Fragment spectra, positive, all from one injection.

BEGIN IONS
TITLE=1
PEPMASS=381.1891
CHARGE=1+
81.0711 18
93.0713 13
95.0860 13 C7H11+
119.0859 17 C9H11+
133.1009 15 C10H13+
161.1313 22 C12H17+
171.1383 12 C10H19O2+
179.1481 17
195.1301 10
261.1464 54 C14H22NaO3+ loss of C4H8O4
263.1250 12 C13H20NaO4+ loss of C5H10O3
321.1666 222 C16H26NaO5+ loss of C2H4O2
322.1721 32
323.1428 12
323.1791 17
379.1717 17
379.2470 15
381.1879 999 precursor
END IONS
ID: Ion C18H30NaO7+, likely [M+Na]+ of C18H30O7; structure open. Elutes at 200 s.
Candidates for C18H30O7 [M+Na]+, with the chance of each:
  2-[6-(2,4-diacetyloxybutyl)-3-methyloxan-2-yl]ethyl acetate, CC(=O)OCCC(CC1CCC(C)C(CCOC(C)=O)O1)OC(C)=O: 0.18
  not listed: 0.82

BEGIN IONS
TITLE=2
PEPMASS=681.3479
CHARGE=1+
105.0714 31 C5H10FO+
119.0865 55
128.0632 31
130.0769 40 C5H9FN3+
145.1002 31 C11H13+
147.1164 43 C11H15+
173.1372 45
381.2398 62
383.2634 43
441.2624 54
442.2587 34
501.2812 127
503.2894 35
561.3069 57
621.3334 60 C37H42FN6O2+ loss of CHFN2
679.3303 142
679.4233 48
681.3463 999 precursor
END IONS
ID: Formula only (level 4): C38H42F2N8O2, [M+H]+. Elutes at 252 s.

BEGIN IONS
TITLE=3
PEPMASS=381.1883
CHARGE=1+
91.0539 15 C7H7+
95.0864 16 C7H11+
109.0652 15 C7H9O+
119.0855 18 C9H11+
161.1313 21 C12H17+
171.1327 11
179.1435 17 C12H19O+
259.1321 11 C16H19O3+ loss of C2H11NaO4
261.1458 21 C14H22NaO3+ loss of C4H8O4
263.1242 15 C13H20NaO4+ loss of C5H10O3
279.1600 13 C16H23O4+ loss of C2H7NaO3
319.1515 15 C16H24NaO5+ loss of C2H6O2
321.1677 172 C16H26NaO5+ loss of C2H4O2
322.1704 18
323.1426 22
379.1780 25
379.2101 28
381.1881 999 precursor
END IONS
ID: Ion C18H30NaO7+, likely [M+Na]+ of C18H30O7; structure open. Elutes at 198 s.
Candidates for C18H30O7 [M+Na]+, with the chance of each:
  2-[6-(2,4-diacetyloxybutyl)-3-methyloxan-2-yl]ethyl acetate, CC(=O)OCCC(CC1CCC(C)C(CCOC(C)=O)O1)OC(C)=O: 0.18
  not listed: 0.82

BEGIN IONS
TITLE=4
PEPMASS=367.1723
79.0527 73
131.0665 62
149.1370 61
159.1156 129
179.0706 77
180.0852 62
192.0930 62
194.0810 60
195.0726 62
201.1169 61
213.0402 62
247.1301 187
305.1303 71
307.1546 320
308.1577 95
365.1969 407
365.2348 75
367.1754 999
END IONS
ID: No annotation. Elutes at 200 s.

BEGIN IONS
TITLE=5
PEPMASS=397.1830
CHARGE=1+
79.0536 20 C6H7+
95.0883 24
107.0841 19
119.0828 24
135.1147 34
149.1300 27
194.9235 19
224.0713 20
229.1583 20 C16H21O+ loss of C2H9NaO7
239.1479 20 C10H23O6+ loss of C8H7NaO2
277.1414 65
335.1894 39
337.1629 202 C16H26NaO6+ loss of C2H4O2
338.1658 23
395.1695 42
395.2054 60
395.2269 78
397.1837 999 precursor
END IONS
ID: The ion is C18H30NaO8+. Elutes at 192 s.

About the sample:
Acquired on: maXis
This injection: method: RP C18 LC-MS/MS positive, maXis qTOF; run type: blank
Study: AMG 500 antibiotics 09222016
